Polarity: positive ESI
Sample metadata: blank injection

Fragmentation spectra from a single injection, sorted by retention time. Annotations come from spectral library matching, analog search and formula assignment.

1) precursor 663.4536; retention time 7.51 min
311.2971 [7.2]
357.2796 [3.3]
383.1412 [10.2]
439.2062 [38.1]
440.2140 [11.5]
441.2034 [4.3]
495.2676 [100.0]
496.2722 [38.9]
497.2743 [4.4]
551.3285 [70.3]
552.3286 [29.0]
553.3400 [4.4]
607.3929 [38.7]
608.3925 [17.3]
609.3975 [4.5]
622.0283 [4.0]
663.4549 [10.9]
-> Tris(2,4-di-tert-butylphenyl)phosphate, C42H63O4P, [M+H]+, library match (level 2). SMILES CC(C)(C)c1ccc(OP(=O)(Oc2ccc(C(C)(C)C)cc2C(C)(C)C)Oc2ccc(C(C)(C)C)cc2C(C)(C)C)c(C(C)(C)C)c1.
Annotated peaks: 663.4549 C42H64O4P+ precursor; 607.3929 C38H56O4P+ (C4H8 lost); 551.3285 C34H48O4P+ (C8H16 lost); 495.2676 C30H40O4P+ (C12H24 lost); 383.1412 C22H24O4P+

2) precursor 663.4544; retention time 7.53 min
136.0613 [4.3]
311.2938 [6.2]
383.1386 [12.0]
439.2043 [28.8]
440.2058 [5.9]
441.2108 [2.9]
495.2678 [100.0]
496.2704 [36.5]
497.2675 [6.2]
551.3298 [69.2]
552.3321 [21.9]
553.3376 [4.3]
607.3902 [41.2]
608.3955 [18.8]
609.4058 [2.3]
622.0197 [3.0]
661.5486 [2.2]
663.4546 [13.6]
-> Neutral formula C42H63O4P ([M+H]+); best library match Tris(2,4-di-tert-butylphenyl)phosphate, SMILES CC(C)(C)c1cc(C(C)(C)C)ccc1OP(=O)(Oc1ccc(C(C)(C)C)cc1C(C)(C)C)Oc1ccc(C(C)(C)C)cc1C(C)(C)C. Class: Organic acids and derivatives / Organic phosphoric acids and derivatives.
Annotated peaks: 663.4546 C42H64O4P+ precursor; 607.3902 C38H56O4P+ (C4H8 lost); 551.3298 C34H48O4P+ (C8H16 lost); 495.2678 C30H40O4P+ (C12H24 lost); 439.2043 C26H32O4P+

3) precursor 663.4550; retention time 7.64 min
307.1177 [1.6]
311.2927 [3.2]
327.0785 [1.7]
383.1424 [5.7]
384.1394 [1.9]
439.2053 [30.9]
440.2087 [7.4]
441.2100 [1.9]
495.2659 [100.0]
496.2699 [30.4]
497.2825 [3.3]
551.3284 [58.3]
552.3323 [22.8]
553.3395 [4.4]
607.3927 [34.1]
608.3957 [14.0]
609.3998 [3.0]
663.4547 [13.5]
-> Tris(2,4-di-tert-butylphenyl)phosphate, C42H63O4P, [M+H]+, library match (level 2). SMILES CC(C)(C)c1ccc(OP(=O)(Oc2ccc(C(C)(C)C)cc2C(C)(C)C)Oc2ccc(C(C)(C)C)cc2C(C)(C)C)c(C(C)(C)C)c1.
Annotated peaks: 663.4547 C42H64O4P+ precursor; 607.3927 C38H56O4P+ (C4H8 lost); 551.3284 C34H48O4P+ (C8H16 lost); 495.2659 C30H40O4P+ (C12H24 lost); 439.2053 C26H32O4P+; 383.1424 C22H24O4P+; 327.0785 C18H16O4P+

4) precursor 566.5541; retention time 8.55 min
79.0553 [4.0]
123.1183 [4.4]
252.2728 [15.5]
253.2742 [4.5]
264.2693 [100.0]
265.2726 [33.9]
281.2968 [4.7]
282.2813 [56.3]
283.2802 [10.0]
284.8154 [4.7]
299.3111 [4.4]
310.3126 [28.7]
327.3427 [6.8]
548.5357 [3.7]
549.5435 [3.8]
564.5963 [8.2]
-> [M+H]+ of Cer 18:1;O2/18:0, C36H71NO3 (rule-based lipid annotation). Double-bond positions are not determined.
Annotated peaks: 264.2693 C18H34N+; 79.0553 C6H7+

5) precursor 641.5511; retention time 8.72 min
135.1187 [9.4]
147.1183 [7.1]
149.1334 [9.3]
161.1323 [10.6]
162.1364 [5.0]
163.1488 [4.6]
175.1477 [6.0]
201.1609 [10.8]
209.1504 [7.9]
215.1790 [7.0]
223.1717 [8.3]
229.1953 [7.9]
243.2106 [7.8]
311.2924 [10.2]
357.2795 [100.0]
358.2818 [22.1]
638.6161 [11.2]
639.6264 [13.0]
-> Ion formula C42H73O4+; adduct and structure open. Class: Steroids and steroid derivatives.
Annotated peaks: 357.2795 C24H37O2+; 243.2106 C18H27+; 229.1953 C17H25+; 215.1790 C16H23+; 175.1477 C13H19+; 163.1488 C12H19+; 161.1323 C12H17+; 149.1334 C11H17+

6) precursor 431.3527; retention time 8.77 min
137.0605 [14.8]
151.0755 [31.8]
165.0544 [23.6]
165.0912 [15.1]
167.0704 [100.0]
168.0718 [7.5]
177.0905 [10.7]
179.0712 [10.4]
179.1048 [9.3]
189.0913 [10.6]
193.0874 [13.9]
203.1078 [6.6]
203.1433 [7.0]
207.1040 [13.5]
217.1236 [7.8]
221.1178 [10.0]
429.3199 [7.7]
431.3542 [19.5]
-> Ion formula probably C28H47O3+.
Annotated peaks: 431.3542 C28H47O3+ precursor; 221.1178 C13H17O3+; 203.1433 C14H19O+; 203.1078 C13H15O2+; 189.0913 C12H13O2+; 179.0712 C10H11O3+; 177.0905 C11H13O2+; 167.0704 C9H11O3+; 165.0912 C10H13O2+; 165.0544 C9H9O3+; 151.0755 C9H11O2+; 137.0605 C8H9O2+

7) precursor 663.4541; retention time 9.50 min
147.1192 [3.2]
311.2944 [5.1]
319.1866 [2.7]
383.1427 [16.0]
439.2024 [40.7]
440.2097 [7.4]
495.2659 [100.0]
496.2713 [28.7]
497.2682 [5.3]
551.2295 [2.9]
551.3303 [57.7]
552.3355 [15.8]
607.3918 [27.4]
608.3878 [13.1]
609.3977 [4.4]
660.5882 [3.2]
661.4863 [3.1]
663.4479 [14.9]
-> Putatively Tris(2,4-di-tert-butylphenyl)phosphate (C42H63O4P, [M+H]+): C(C)(C)(C)c1cc(C(C)(C)C)ccc1OP(=O)(Oc1ccc(C(C)(C)C)cc1C(C)(C)C)Oc1ccc(C(C)(C)C)cc1C(C)(C)C. Belongs to Organic acids and derivatives > Organic phosphoric acids and derivatives.
Annotated peaks: 663.4479 C42H64O4P+ precursor; 607.3918 C38H56O4P+ (C4H8 lost); 551.3303 C34H48O4P+ (C8H16 lost); 495.2659 C30H40O4P+ (C12H24 lost); 439.2024 C26H32O4P+; 383.1427 C22H24O4P+

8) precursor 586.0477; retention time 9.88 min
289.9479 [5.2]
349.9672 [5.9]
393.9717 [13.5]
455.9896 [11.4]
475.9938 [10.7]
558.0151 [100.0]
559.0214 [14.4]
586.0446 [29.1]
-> Level 4: C18H13FN7O15+.
Annotated peaks: 586.0446 C18H13FN7O15+ precursor; 558.0151 C16H9FN7O15+ (C2H4 lost); 475.9938 C11H6N7O15+ (C7H7F lost)
